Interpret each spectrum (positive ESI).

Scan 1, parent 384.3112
81.0701, 8.72 <C6H9+>
83.0859, 3.19
85.0650, 3.83
87.0443, 8.07 <C4H7O2+>
93.0700, 3.93
95.0857, 9.52 <C7H11+>
97.0650, 2.77
103.0755, 100.00 <C5H11O2+>
105.0701, 3.55
107.0855, 5.49 <C8H11+>
109.1013, 7.20 <C8H13+>
111.0806, 5.03 <C7H11O+>
119.0855, 4.93 <C9H11+>
121.1013, 5.11
123.0806, 2.83
123.1170, 3.49
125.0962, 3.74
131.0858, 2.87
133.1013, 4.36
135.1171, 3.78
145.1012, 3.52
147.1172, 3.64
159.1170, 2.75
161.1323, 2.66
163.1333, 5.66 <C8H19O3+>
191.1433, 5.41 <C13H19O+>
261.1855, 6.59
279.1950, 3.54
289.1808, 4.42
305.2843, 3.08
313.2517, 3.12
320.2956, 4.20 <C21H38NO+>
331.2637, 13.72 <C22H35O2+>
348.2904, 12.08 <C22H38NO2+>
349.2744, 5.80 <C22H37O3+>
366.3007, 3.05
ID: Tentative composition C22H42NO4+. Eluted at 9.8 min.

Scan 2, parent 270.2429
79.0545, 2.57 <C6H7+>
81.0701, 14.12 <C6H9+>
83.0858, 7.68 <C6H11+>
85.0649, 1.14
91.0545, 2.28 <C7H7+>
93.0701, 4.16 <C7H9+>
95.0856, 16.67 <C7H11+>
97.0650, 2.01 <C6H9O+>
97.1013, 8.64 <C7H13+>
100.0757, 1.17
105.0702, 1.90 <C8H9+>
107.0857, 5.08 <C8H11+>
109.1013, 8.72 <C8H13+>
111.0807, 1.56 <C7H11O+>
111.1169, 2.21 <C8H15+>
119.0856, 2.64 <C9H11+>
121.1013, 13.61
123.1169, 4.94 <C9H15+>
125.0961, 1.28
133.1012, 3.86
135.1169, 5.04 <C10H15+>
137.1327, 1.85 <C10H17+>
139.1120, 1.59 <C9H15O+>
147.1170, 3.92 <C11H15+>
151.1121, 1.16
161.1328, 2.45
164.1436, 1.03
175.1485, 1.02
203.1797, 3.83 <C15H23+>
210.1210, 0.91
220.2055, 1.52 <C15H26N+>
221.1902, 3.79 <C15H25O+>
238.2168, 33.45 <C15H28NO+>
242.2476, 1.30
253.2164, 6.29 <C16H29O2+>
270.2430, 100.00 <precursor>
ID: The ion is C16H32NO2+. Eluted at 10.0 min.

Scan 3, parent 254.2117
79.0544, 4.47 <C6H7+>
81.0701, 18.88 <C6H9+>
83.0858, 11.08 <C6H11+>
85.1012, 3.89 <C6H13+>
89.0599, 8.51
93.0700, 10.57 <C7H9+>
95.0857, 29.69 <C7H11+>
97.0652, 4.83 <C6H9O+>
97.1014, 9.29 <C7H13+>
100.0756, 3.05 <C5H10NO+>
107.0858, 12.49 <C8H11+>
109.1013, 23.60 <C8H13+>
110.0964, 3.56 <C7H12N+>
111.0806, 6.84 <C7H11O+>
111.1167, 3.92 <C8H15+>
121.1014, 19.03
123.1172, 5.33 <C9H15+>
124.1121, 8.23 <C8H14N+>
125.0960, 4.15 <C8H13O+>
135.1169, 16.50 <C10H15+>
138.1278, 12.23 <C9H16N+>
144.1385, 5.45 <C8H18NO+>
147.1168, 3.44
149.1326, 10.69 <C11H17+>
152.1435, 14.64 <C10H18N+>
166.1595, 8.90 <C11H20N+>
191.1798, 14.87 <C14H23+>
198.1210, 8.78
201.1642, 5.16 <C15H21+>
208.2062, 43.77 <C14H26N+>
209.1903, 6.00 <C14H25O+>
218.1906, 5.94 <C15H24N+>
219.1742, 4.32 <C15H23O+>
226.2166, 8.98 <C14H28NO+>
236.2015, 14.99 <C15H26NO+>
254.2113, 100.00 <precursor>
ID: The ion is C15H28NO2+. Eluted at 9.8 min.

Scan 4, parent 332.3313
81.0701, 0.66
91.0543, 36.89 <C7H7+>
95.0856, 0.97
107.0857, 0.51
109.1012, 0.57
119.0856, 2.46 <C9H11+>
175.0156, 0.98
240.2688, 23.46 <C16H34N+>
332.3315, 100.00 <precursor>
ID: The ion is C23H42N+. Class: Benzene and substituted derivatives. Eluted at 10.1 min.

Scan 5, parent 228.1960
79.0545, 4.90 <C6H7+>
81.0701, 41.48 <C6H9+>
83.0857, 36.40 <C6H11+>
85.0650, 5.46 <C5H9O+>
91.0543, 5.83 <C7H7+>
93.0700, 12.67 <C7H9+>
95.0856, 100.00 <C7H11+>
97.0649, 9.48 <C6H9O+>
97.1013, 27.51 <C7H13+>
99.0805, 3.15
105.0700, 8.16 <C8H9+>
107.0856, 8.36 <C8H11+>
109.1013, 63.96 <C8H13+>
111.0805, 11.81 <C7H11O+>
111.1169, 5.18 <C8H15+>
115.0755, 3.33
119.0856, 19.79 <C9H11+>
121.1013, 6.49
123.0805, 5.47 <C8H11O+>
123.1169, 7.75 <C9H15+>
125.0962, 3.08
129.0912, 3.38
133.1013, 25.15
135.1169, 7.48 <C10H15+>
137.0961, 8.84
141.0909, 2.14
147.1169, 13.73 <C11H15+>
149.1326, 7.36 <C11H17+>
151.1121, 3.89
151.1483, 11.70 <C11H19+>
155.1066, 2.24
175.1483, 78.12 <C13H19+>
193.1588, 28.20 <C13H21O+>
210.1856, 2.85
211.1695, 10.54 <C13H23O2+>
228.1964, 14.65 <precursor>
ID: The ion is C13H26NO2+. Class: Fatty Acyls. Eluted at 9.8 min.

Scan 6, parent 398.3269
79.0544, 16.48 <C6H7+>
81.0701, 29.98 <C6H9+>
85.0650, 23.69 <C5H9O+>
93.0700, 24.28 <C7H9+>
95.0492, 15.72 <C6H7O+>
95.0857, 39.45 <C7H11+>
105.0700, 25.51 <C8H9+>
107.0857, 37.23 <C8H11+>
109.1013, 44.19 <C8H13+>
119.0856, 44.29 <C9H11+>
121.1012, 33.30
123.0807, 17.24 <C8H11O+>
133.1013, 29.17
137.0961, 15.62 <C9H13O+>
145.1013, 28.15
147.1171, 21.01 <C11H15+>
157.1013, 15.61 <C12H13+>
159.1169, 29.15 <C12H15+>
161.1327, 20.63 <C12H17+>
171.1167, 17.13 <C13H15+>
173.1327, 31.88 <C13H17+>
175.1480, 34.91 <C13H19+>
185.1327, 20.13 <C14H17+>
187.1480, 31.62 <C14H19+>
199.1487, 21.29 <C15H19+>
201.1640, 19.64 <C15H21+>
251.0457, 18.33
281.2486, 77.25 <C18H33O2+>
287.2372, 61.57 <C20H31O+>
299.2368, 48.73 <C21H31O+>
305.2461, 22.34
317.2475, 100.00 <C21H33O2+>
335.2578, 61.67 <C21H35O3+>
349.2012, 18.09
380.3175, 31.49
398.3245, 27.69 <precursor>
ID: Tentative composition C23H44NO4+. Eluted at 9.8 min.

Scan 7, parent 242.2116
79.0544, 8.58 <C6H7+>
81.0701, 59.57 <C6H9+>
83.0857, 45.51 <C6H11+>
85.0649, 6.40 <C5H9O+>
91.0543, 7.81 <C7H7+>
93.0700, 15.11 <C7H9+>
95.0856, 100.00 <C7H11+>
97.0649, 6.17 <C6H9O+>
97.1013, 65.67 <C7H13+>
105.0700, 8.18 <C8H9+>
107.0856, 23.71 <C8H11+>
109.1013, 64.89 <C8H13+>
111.0806, 11.33 <C7H11O+>
111.1169, 15.72 <C8H15+>
119.0856, 18.71 <C9H11+>
121.1012, 19.08
123.0807, 5.18 <C8H11O+>
123.1169, 33.20 <C9H15+>
125.0962, 16.94 <C8H13O+>
129.0909, 4.46 <C7H13O2+>
133.1012, 37.38
135.1169, 6.82
137.0962, 13.00
143.1069, 4.97 <C8H15O2+>
147.1169, 22.64 <C11H15+>
149.1328, 6.49 <C11H17+>
151.1119, 13.15
161.1327, 11.04 <C12H17+>
163.1484, 7.55 <C12H19+>
165.1278, 4.86 <C11H17O+>
165.1638, 10.66 <C12H21+>
189.1638, 93.26 <C14H21+>
207.1745, 43.02 <C14H23O+>
224.2014, 5.39 <C14H26NO+>
225.1852, 12.09 <C14H25O2+>
242.2116, 29.74 <precursor>
ID: The ion is C14H28NO2+. Eluted at 10.2 min.

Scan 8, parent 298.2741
81.0701, 87.40 <C6H9+>
83.0857, 52.93 <C6H11+>
85.1013, 30.03 <C6H13+>
93.0700, 18.33 <C7H9+>
95.0856, 100.00 <C7H11+>
97.1013, 53.32 <C7H13+>
105.0700, 7.96 <C8H9+>
107.0856, 12.82 <C8H11+>
109.1013, 53.86 <C8H13+>
111.0805, 10.22 <C7H11O+>
111.1169, 22.62 <C8H15+>
119.0857, 16.52 <C9H11+>
121.1013, 17.41
123.1169, 28.20 <C9H15+>
133.1013, 21.79
135.1169, 12.68 <C10H15+>
137.1326, 24.12 <C10H17+>
147.1170, 17.91 <C11H15+>
149.1327, 15.15 <C11H17+>
151.1482, 9.36 <C11H19+>
155.1432, 50.34 <C10H19O+>
161.1326, 15.59 <C12H17+>
163.1483, 14.43 <C12H19+>
165.1275, 9.73
165.1640, 7.59 <C12H21+>
175.1483, 13.88
179.1432, 7.86
179.1794, 7.79 <C13H23+>
189.1640, 8.52
235.2422, 10.28 <C17H31+>
245.2266, 51.90 <C18H29+>
253.2525, 10.95 <C17H33O+>
263.2372, 59.03 <C18H31O+>
280.2636, 21.75 <C18H34NO+>
281.2477, 25.73 <C18H33O2+>
298.2743, 38.45 <precursor>
ID: The ion is C18H36NO2+. Class: Fatty Acyls. Eluted at 10.4 min.

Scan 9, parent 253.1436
81.0701, 34.45 <C6H9+>
83.0493, 13.79 <C5H7O+>
83.0857, 20.72 <C6H11+>
93.0700, 23.97 <C7H9+>
95.0857, 48.14 <C7H11+>
97.0649, 33.40 <C6H9O+>
105.0700, 16.80 <C8H9+>
107.0856, 21.63 <C8H11+>
109.0650, 26.44 <C7H9O+>
109.1013, 36.47 <C8H13+>
111.0806, 82.13 <C7H11O+>
119.0857, 17.69 <C9H11+>
121.1013, 38.65
123.0805, 33.37 <C8H11O+>
123.1169, 18.16 <C9H15+>
133.1013, 22.33
135.1164, 14.04 <C10H15+>
137.1325, 19.63 <C10H17+>
139.0755, 17.41 <C8H11O2+>
141.0910, 25.54 <C8H13O2+>
147.1167, 17.68 <C11H15+>
151.0756, 61.57 <C9H11O2+>
161.1329, 22.91 <C12H17+>
165.1278, 18.21 <C11H17O+>
167.1068, 96.39 <C10H15O2+>
169.0862, 82.81 <C9H13O3+>
179.1075, 14.03 <C11H15O2+>
179.1432, 29.22 <C12H19O+>
193.1593, 19.21
197.1170, 25.44 <C11H17O3+>
197.1535, 31.84 <C12H21O2+>
207.1380, 34.74 <C13H19O2+>
211.1328, 100.00 <C12H19O3+>
221.1537, 14.75
225.1472, 20.78
235.1686, 13.93
ID: The ion is C14H21O4+. Eluted at 9.9 min.

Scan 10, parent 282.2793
79.0545, 7.90 <C6H7+>
81.0701, 40.43 <C6H9+>
83.0858, 56.30 <C6H11+>
85.1014, 11.18 <C6H13+>
86.0602, 10.31 <C4H8NO+>
93.0700, 17.00 <C7H9+>
95.0856, 43.63 <C7H11+>
97.0649, 18.31 <C6H9O+>
97.1013, 58.89 <C7H13+>
100.0758, 21.39 <C5H10NO+>
107.0856, 20.58 <C8H11+>
109.1013, 28.91 <C8H13+>
111.0442, 12.05
111.0806, 19.38 <C7H11O+>
111.1169, 27.08 <C8H15+>
114.0914, 23.33 <C6H12NO+>
121.1013, 29.15
123.1169, 13.59 <C9H15+>
125.0962, 14.29 <C8H13O+>
125.1325, 6.95 <C9H17+>
128.1071, 14.10 <C7H14NO+>
135.1169, 38.96 <C10H15+>
137.1325, 6.95 <C10H17+>
139.1118, 10.24 <C9H15O+>
142.1227, 7.62 <C8H16NO+>
149.1327, 26.25 <C11H17+>
151.1482, 6.40 <C11H19+>
153.1275, 6.46 <C10H17O+>
156.1385, 5.42 <C9H18NO+>
163.1483, 15.30
165.1639, 5.30 <C12H21+>
177.1639, 9.34
191.1797, 7.51
247.2423, 46.46 <C18H31+>
265.2529, 39.01 <C18H33O+>
282.2794, 100.00 <precursor>
ID: The ion is C18H36NO+. Class: Fatty Acyls. Eluted at 10.1 min.

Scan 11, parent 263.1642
81.0700, 3.99
85.0650, 10.57 <C5H9O+>
93.0700, 3.52
95.0857, 3.06
99.0806, 100.00 <C6H11O+>
105.0701, 3.11
107.0856, 4.54 <C8H11+>
109.0648, 2.96
109.1010, 2.58
119.0855, 3.89
121.1015, 2.21
123.0805, 3.04
130.1596, 2.43
133.1012, 4.28
135.0807, 5.96
143.0856, 2.23
145.1014, 2.94
147.1169, 2.41
149.0599, 15.25 <C9H9O2+>
149.0965, 2.23
157.1016, 2.58
161.0965, 6.05 <C11H13O+>
161.1327, 2.42
171.1175, 3.31
175.1118, 5.06 <C12H15O+>
175.1483, 2.20
185.1327, 3.38
187.1487, 2.58
189.1274, 2.99
203.1434, 10.78 <C14H19O+>
207.1016, 6.87 <C12H15O3+>
217.1590, 2.44
231.1382, 6.77 <C15H19O2+>
245.1537, 3.59
245.1904, 3.12
263.1644, 36.18 <precursor>
ID: The ion is C16H23O3+. Eluted at 10.0 min.

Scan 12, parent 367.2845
79.0545, 25.39 <C6H7+>
81.0701, 46.41 <C6H9+>
91.0545, 31.93 <C7H7+>
93.0700, 55.86 <C7H9+>
95.0856, 65.67 <C7H11+>
97.1014, 29.20 <C7H13+>
105.0700, 73.05 <C8H9+>
107.0857, 57.71 <C8H11+>
109.1014, 68.80 <C8H13+>
119.0857, 70.65 <C9H11+>
121.1014, 51.07
131.0857, 57.71 <C10H11+>
133.1013, 48.88
135.1168, 27.88 <C10H15+>
143.0860, 27.22 <C11H11+>
145.1015, 57.47
147.1172, 36.57 <C11H15+>
157.1015, 31.18 <C12H13+>
159.1171, 63.72 <C12H15+>
161.1327, 69.48 <C12H17+>
171.1173, 36.45 <C13H15+>
171.1387, 30.79 <C10H19O2+>
172.1414, 29.27
173.1328, 85.50 <C13H17+>
175.1484, 32.37 <C13H19+>
183.1177, 33.98 <C14H15+>
185.1327, 58.89 <C14H17+>
187.1483, 56.35 <C14H19+>
228.1677, 42.87
301.2530, 62.84 <C21H33O+>
313.2523, 74.71 <C22H33O+>
314.2203, 23.21
331.2630, 100.00 <C22H35O2+>
332.2651, 36.84
349.2712, 28.66
350.2775, 38.01
ID: The ion is C22H39O4+. Eluted at 10.0 min.

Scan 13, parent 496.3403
81.0700, 4.58 <C6H9+>
83.0857, 2.02
85.0649, 2.90
86.0967, 10.61 <C5H12N+>
93.0700, 2.67
95.0490, 2.85
95.0858, 7.32 <C7H11+>
104.1071, 14.82 <C5H14NO+>
105.0699, 2.10
107.0856, 4.67 <C8H11+>
109.0646, 2.84
109.1015, 5.24 <C8H13+>
111.0805, 1.99
119.0855, 3.96
121.1013, 3.42
123.0807, 2.49
123.1170, 2.37
125.0001, 5.03 <C2H6O4P+>
125.0962, 2.39
131.0856, 2.31
133.1012, 2.32
135.0805, 2.59
145.1012, 2.56
147.1167, 2.60
157.1015, 2.39
159.1173, 2.31
161.0966, 2.38
173.1325, 2.40
184.0736, 100.00 <C5H15NO4P+>
211.2061, 2.34
226.1805, 8.07 <C13H24NO2+>
285.2422, 11.15 <C17H33O3+>
351.2177, 3.65
383.2452, 4.22
393.2975, 8.29
496.3476, 4.92
ID: Fragments are those of a lysophosphatidylcholine. Mass fits LPC 16:0, C24H50NO7P, as [M+H]+. Eluted at 10.0 min.

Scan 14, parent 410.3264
79.0545, 3.77
81.0701, 7.45 <C6H9+>
83.0858, 7.02 <C6H11+>
85.1015, 4.19 <C6H13+>
87.0443, 3.52
89.0598, 8.22
93.0700, 11.39 <C7H9+>
95.0856, 12.19 <C7H11+>
97.0649, 4.71 <C6H9O+>
97.1012, 4.09 <C7H13+>
99.0441, 9.20 <C5H7O2+>
105.0701, 4.65 <C8H9+>
107.0856, 7.74 <C8H11+>
109.1014, 8.09 <C8H13+>
119.0852, 4.94 <C9H11+>
121.1013, 12.49
125.0962, 14.95 <C8H13O+>
133.0860, 5.74
133.1015, 6.09
135.1170, 6.01 <C10H15+>
145.1015, 4.29
147.1169, 3.37
151.1118, 3.32
159.1170, 8.11 <C12H15+>
165.1278, 3.18
171.1170, 4.27 <C13H15+>
173.1322, 4.80 <C13H17+>
207.1385, 3.39
239.1485, 3.83
245.1547, 4.27
301.2158, 5.00
309.2790, 100.00 <C20H37O2+>
329.2476, 7.62 <C22H33O2+>
333.2424, 37.28 <C21H33O3+>
347.2592, 8.05 <C22H35O3+>
393.3221, 3.42
ID: The ion is C24H44NO4+. Eluted at 10.3 min.

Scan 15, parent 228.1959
79.0545, 5.33 <C6H7+>
81.0701, 41.16 <C6H9+>
83.0857, 37.74 <C6H11+>
85.0650, 6.65 <C5H9O+>
91.0543, 6.18 <C7H7+>
93.0700, 13.55 <C7H9+>
95.0856, 100.00 <C7H11+>
97.0649, 9.05 <C6H9O+>
97.1013, 26.42 <C7H13+>
99.0805, 4.14 <C6H11O+>
100.1122, 4.77 <C6H14N+>
101.1155, 4.51
105.0701, 8.83 <C8H9+>
107.0856, 8.57 <C8H11+>
109.1013, 62.45 <C8H13+>
111.0805, 10.55 <C7H11O+>
111.1169, 5.37 <C8H15+>
115.0754, 3.02
119.0856, 22.52 <C9H11+>
121.1014, 5.09
123.0807, 4.35 <C8H11O+>
123.1170, 6.96 <C9H15+>
125.0962, 2.89
129.0912, 3.00
133.1013, 26.66
135.1168, 6.87 <C10H15+>
137.0963, 9.36
147.1169, 15.67 <C11H15+>
149.1327, 8.91 <C11H17+>
151.1119, 4.97 <C10H15O+>
151.1483, 12.46 <C11H19+>
175.1483, 81.64 <C13H19+>
193.1588, 33.11 <C13H21O+>
210.1856, 2.96
211.1697, 10.13 <C13H23O2+>
228.1962, 15.55 <precursor>
ID: The ion is C13H26NO2+. Class: Fatty Acyls. Eluted at 10.1 min.

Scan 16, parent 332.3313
81.0701, 1.22
91.0543, 7.46 <C7H7+>
95.0857, 1.17
117.0699, 4.33 <C9H9+>
119.0856, 100.00 <C9H11+>
149.0599, 4.24
177.1275, 1.31
212.2374, 21.79 <C14H30N+>
214.2531, 1.33
297.1845, 1.81
315.1950, 2.28
332.3317, 63.13 <precursor>
ID: The ion is C23H42N+. Class: Benzene and substituted derivatives. Eluted at 9.9 min.

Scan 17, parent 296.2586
79.0544, 6.53 <C6H7+>
81.0702, 72.36 <C6H9+>
83.0494, 5.77 <C5H7O+>
83.0859, 16.99 <C6H11+>
85.0650, 7.15 <C5H9O+>
85.1013, 5.76 <C6H13+>
93.0701, 11.35 <C7H9+>
95.0857, 83.54 <C7H11+>
97.0649, 8.27 <C6H9O+>
97.1013, 10.96 <C7H13+>
99.0804, 11.54 <C6H11O+>
105.0699, 8.55 <C8H9+>
107.0857, 16.58 <C8H11+>
109.1013, 46.68 <C8H13+>
111.0806, 14.72 <C7H11O+>
119.0857, 11.72 <C9H11+>
121.1014, 15.97
123.1171, 26.42 <C9H15+>
131.0856, 9.19 <C10H11+>
133.1012, 9.03
135.1168, 16.67 <C10H15+>
137.1328, 12.33 <C10H17+>
145.1014, 7.84
147.1171, 19.10 <C11H15+>
149.1325, 14.26 <C11H17+>
159.1169, 10.19 <C12H15+>
161.1329, 10.17 <C12H17+>
163.1121, 7.31
163.1483, 8.09 <C12H19+>
165.1277, 8.47 <C11H17O+>
173.1324, 10.66
179.1431, 5.96 <C12H19O+>
243.2109, 11.57 <C18H27+>
261.2215, 18.24 <C18H29O+>
279.2320, 100.00 <C18H31O2+>
296.2599, 33.23 <precursor>
ID: The ion is C18H34NO2+. Eluted at 10.0 min.

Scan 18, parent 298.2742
79.0544, 4.42 <C6H7+>
81.0701, 67.19 <C6H9+>
83.0857, 67.19 <C6H11+>
85.0650, 5.41 <C5H9O+>
93.0700, 7.91 <C7H9+>
95.0856, 100.00 <C7H11+>
97.1013, 66.70 <C7H13+>
107.0856, 10.06 <C8H11+>
109.1013, 71.88 <C8H13+>
111.1169, 25.05 <C8H15+>
121.1013, 12.38
123.1169, 34.64 <C9H15+>
125.1326, 10.00 <C9H17+>
133.1013, 6.22
135.1169, 13.92 <C10H15+>
137.1326, 13.61 <C10H17+>
147.1170, 5.33 <C11H15+>
149.1327, 19.03 <C11H17+>
151.1482, 7.53 <C11H19+>
161.1327, 6.23 <C12H17+>
163.0754, 4.72
163.1482, 15.00 <C12H19+>
165.1272, 4.55
165.1640, 5.72 <C12H21+>
167.1432, 4.31 <C11H19O+>
175.1482, 6.64
179.1432, 5.21
189.1638, 6.66
193.1588, 4.66
234.1577, 4.40
235.2423, 15.78 <C17H31+>
245.2266, 17.58 <C18H29+>
253.2526, 6.16 <C17H33O+>
263.2371, 45.61 <C18H31O+>
281.2477, 21.63 <C18H33O2+>
298.2746, 27.69 <precursor>
ID: The ion is C18H36NO2+. Class: Fatty Acyls. Eluted at 10.2 min.

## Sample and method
Source given for the study: Ocean Environmental Samples
Instrument: Q Exactive
Sample metadata: method: Q Exactive
Dataset: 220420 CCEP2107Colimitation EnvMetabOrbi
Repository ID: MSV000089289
